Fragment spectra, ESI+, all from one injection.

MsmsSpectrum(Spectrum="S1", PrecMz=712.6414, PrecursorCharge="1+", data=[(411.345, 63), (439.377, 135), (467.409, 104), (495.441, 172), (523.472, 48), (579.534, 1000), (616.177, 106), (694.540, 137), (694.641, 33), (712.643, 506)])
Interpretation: Tentative composition C43H86NO6+. RT 9.5 min.
Annotated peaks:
411.345: C25H47O4+
439.377: C27H51O4+
467.409: C29H55O4+
495.441: C31H59O4+
523.472: C33H63O4+
579.534: C37H71O4+
712.643: C43H86NO6+ precursor

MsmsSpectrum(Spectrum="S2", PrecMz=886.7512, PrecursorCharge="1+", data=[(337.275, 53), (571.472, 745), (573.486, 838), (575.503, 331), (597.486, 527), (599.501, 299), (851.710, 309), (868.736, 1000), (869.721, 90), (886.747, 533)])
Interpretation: Ion formula C55H100NO7+; adduct and structure open. Likely class: Glycerolipids. Estimated probability 0.99. RT 9.9 min.
Annotated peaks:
337.275: C21H37O3+
571.472: C37H63O4+
573.486: C37H65O4+
575.503: C37H67O4+
597.486: C39H65O4+
599.501: C39H67O4+
851.710: C55H95O6+ (H2O + NH3 lost)
868.736: C55H98NO6+ (H2O lost)
869.721: C55H97O7+ (NH3 lost)
886.747: C55H100NO7+ precursor

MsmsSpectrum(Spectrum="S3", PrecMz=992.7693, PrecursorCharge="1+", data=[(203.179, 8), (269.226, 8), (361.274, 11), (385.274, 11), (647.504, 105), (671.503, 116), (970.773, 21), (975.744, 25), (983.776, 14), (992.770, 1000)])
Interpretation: Lipid: TG 62:14 (C65H98O6, [M+NH4]+). RT 9.9 min.
Annotated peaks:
203.179: C15H23+
269.226: C20H29+
361.274: C23H37O3+
385.274: C25H37O3+
647.504: C43H67O4+
671.503: C45H67O4+
975.744: C65H99O6+ (NH3 lost)
992.770: C65H102NO6+ precursor

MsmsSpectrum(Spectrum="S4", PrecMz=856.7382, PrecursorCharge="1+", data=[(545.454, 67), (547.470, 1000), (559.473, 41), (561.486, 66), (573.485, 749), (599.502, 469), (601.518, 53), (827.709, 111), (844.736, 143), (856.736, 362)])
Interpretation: [M+NH4]+ of TG 51:5, C54H94O6 (rule-based lipid annotation). RT 10.0 min.
Annotated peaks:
545.454: C35H61O4+
547.470: C35H63O4+
559.473: C36H63O4+
561.486: C36H65O4+
573.485: C37H65O4+
599.502: C39H67O4+
601.518: C39H69O4+
827.709: C53H95O6+ (CH3N lost)
856.736: C54H98NO6+ precursor

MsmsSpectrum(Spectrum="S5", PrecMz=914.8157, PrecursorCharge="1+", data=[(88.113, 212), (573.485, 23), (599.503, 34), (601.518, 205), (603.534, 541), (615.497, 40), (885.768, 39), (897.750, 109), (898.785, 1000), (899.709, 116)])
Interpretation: Ion formula C58H108NO6+; adduct and structure open. Likely class: Glycerolipids. Estimated probability 1.00. RT 10.0 min.
Annotated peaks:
601.518: C39H69O4+
603.534: C39H71O4+
898.785: C57H104NO6+ (CH4 lost)

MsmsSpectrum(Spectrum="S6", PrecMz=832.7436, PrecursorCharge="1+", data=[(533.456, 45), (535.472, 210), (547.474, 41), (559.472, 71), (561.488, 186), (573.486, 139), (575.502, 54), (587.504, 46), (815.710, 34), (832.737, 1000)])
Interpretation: Tentative composition C52H98NO6+. RT 10.1 min.
Annotated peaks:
533.456: C34H61O4+
535.472: C34H63O4+
547.474: C35H63O4+
559.472: C36H63O4+
561.488: C36H65O4+
573.486: C37H65O4+
575.502: C37H67O4+
587.504: C38H67O4+
815.710: C52H95O6+ (NH3 lost)
832.737: C52H98NO6+ precursor

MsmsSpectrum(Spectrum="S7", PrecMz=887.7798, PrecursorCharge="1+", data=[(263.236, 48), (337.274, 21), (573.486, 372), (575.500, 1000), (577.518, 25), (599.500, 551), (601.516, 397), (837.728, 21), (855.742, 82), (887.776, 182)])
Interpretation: Ion formula C55H103N2O6+; adduct and structure open. This ion alone may not settle the call. Estimated probability 0.92. RT 10.2 min.
Annotated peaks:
263.236: C18H31O+
887.776: C55H103N2O6+ precursor

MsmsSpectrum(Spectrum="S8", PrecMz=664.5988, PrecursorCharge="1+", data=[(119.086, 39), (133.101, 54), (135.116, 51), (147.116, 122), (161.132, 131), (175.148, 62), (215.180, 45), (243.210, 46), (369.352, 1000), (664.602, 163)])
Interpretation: Level 3: CE 18:3 | C45H74O2 | [M+NH4]+. RT 10.6 min.
Annotated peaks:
133.101: C10H13+
135.116: C10H15+
147.116: C11H15+
161.132: C12H17+
175.148: C13H19+
215.180: C16H23+
243.210: C18H27+
369.352: C27H45+
664.602: C45H78NO2+ precursor

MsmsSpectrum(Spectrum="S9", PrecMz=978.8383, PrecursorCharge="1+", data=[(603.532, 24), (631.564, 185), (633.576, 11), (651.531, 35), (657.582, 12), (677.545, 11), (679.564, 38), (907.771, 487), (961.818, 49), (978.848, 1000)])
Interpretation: Tentative composition C63H112NO6+. RT 10.8 min.
Annotated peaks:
603.532: C39H71O4+
631.564: C41H75O4+
651.531: C43H71O4+
679.564: C45H75O4+
907.771: C59H103O6+ (C4H9N lost)
961.818: C63H109O6+ (NH3 lost)
978.848: C63H112NO6+ precursor

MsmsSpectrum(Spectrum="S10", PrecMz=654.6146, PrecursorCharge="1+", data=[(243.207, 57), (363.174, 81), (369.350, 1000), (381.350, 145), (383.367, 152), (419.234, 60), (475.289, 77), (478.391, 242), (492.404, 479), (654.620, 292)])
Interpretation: CE 17:1, C44H76O2, [M+NH4]+; cholesteryl ester by its class-specific fragments. RT 10.9 min.
Annotated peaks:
369.350: C27H45+
381.350: C28H45+
383.367: C28H47+
654.620: C44H80NO2+ precursor

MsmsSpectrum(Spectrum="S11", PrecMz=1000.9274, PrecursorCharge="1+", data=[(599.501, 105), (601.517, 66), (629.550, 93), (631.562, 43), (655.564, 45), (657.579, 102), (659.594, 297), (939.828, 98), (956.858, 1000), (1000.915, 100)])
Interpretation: Ion formula C64H122NO6+; adduct and structure open. Likely class: Glycerolipids. Estimated probability 0.97. RT 11.0 min.
Annotated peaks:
601.517: C39H69O4+
629.550: C41H73O4+
631.562: C41H75O4+
657.579: C43H77O4+
659.594: C43H79O4+
956.858: C61H114NO6+ (C3H8 lost)
1000.915: C64H122NO6+ precursor

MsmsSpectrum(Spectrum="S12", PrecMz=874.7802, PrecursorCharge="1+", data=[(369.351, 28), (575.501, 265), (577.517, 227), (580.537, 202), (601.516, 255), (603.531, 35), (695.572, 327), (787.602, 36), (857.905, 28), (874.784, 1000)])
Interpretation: triacylglycerol; TG 52:3; C55H100O6; [M+NH4]+. Sum composition; the individual chains are not resolved. RT 11.2 min.
Annotated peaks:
369.351: C27H45+
575.501: C37H67O4+
577.517: C37H69O4+
601.516: C39H69O4+
603.531: C39H71O4+
874.784: C55H104NO6+ precursor

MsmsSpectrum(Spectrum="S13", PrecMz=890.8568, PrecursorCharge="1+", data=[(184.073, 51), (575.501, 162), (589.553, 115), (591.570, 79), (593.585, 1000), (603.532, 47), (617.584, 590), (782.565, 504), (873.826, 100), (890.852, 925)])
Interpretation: Tentative composition C57H112NO5+. RT 11.4 min.
Annotated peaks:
589.553: C39H73O3+
591.570: C39H75O3+
593.585: C39H77O3+
617.584: C41H77O3+
873.826: C57H109O5+ (NH3 lost)
890.852: C57H112NO5+ precursor

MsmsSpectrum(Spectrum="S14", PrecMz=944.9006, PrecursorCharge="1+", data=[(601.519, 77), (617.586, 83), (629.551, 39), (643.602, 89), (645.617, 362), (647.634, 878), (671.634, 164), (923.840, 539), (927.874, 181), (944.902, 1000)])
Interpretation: Tentative composition C61H118NO5+. RT 11.6 min.
Annotated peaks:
617.586: C41H77O3+
643.602: C43H79O3+
645.617: C43H81O3+
647.634: C43H83O3+
671.634: C45H83O3+
927.874: C61H115O5+ (NH3 lost)
944.902: C61H118NO5+ precursor

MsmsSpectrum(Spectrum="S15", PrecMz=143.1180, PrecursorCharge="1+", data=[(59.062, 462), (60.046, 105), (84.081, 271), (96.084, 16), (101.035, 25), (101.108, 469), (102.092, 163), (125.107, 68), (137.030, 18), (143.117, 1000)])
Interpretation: Ion formula C7H15N2O+; adduct and structure open. Estimated probability 0.97. RT 17.9 min.
Annotated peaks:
84.081: C5H10N+ (C2H5NO lost)
101.108: C5H13N2+ (C2H2O lost)
102.092: C5H12NO+ (C2H3N lost)
125.107: C7H13N2+ (H2O lost)
143.117: C7H15N2O+ precursor

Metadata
Species: Mus musculus
Run details: material: plasma; treatment: maternal Western high-fat diet, no BPA; time: 10 months
Dataset: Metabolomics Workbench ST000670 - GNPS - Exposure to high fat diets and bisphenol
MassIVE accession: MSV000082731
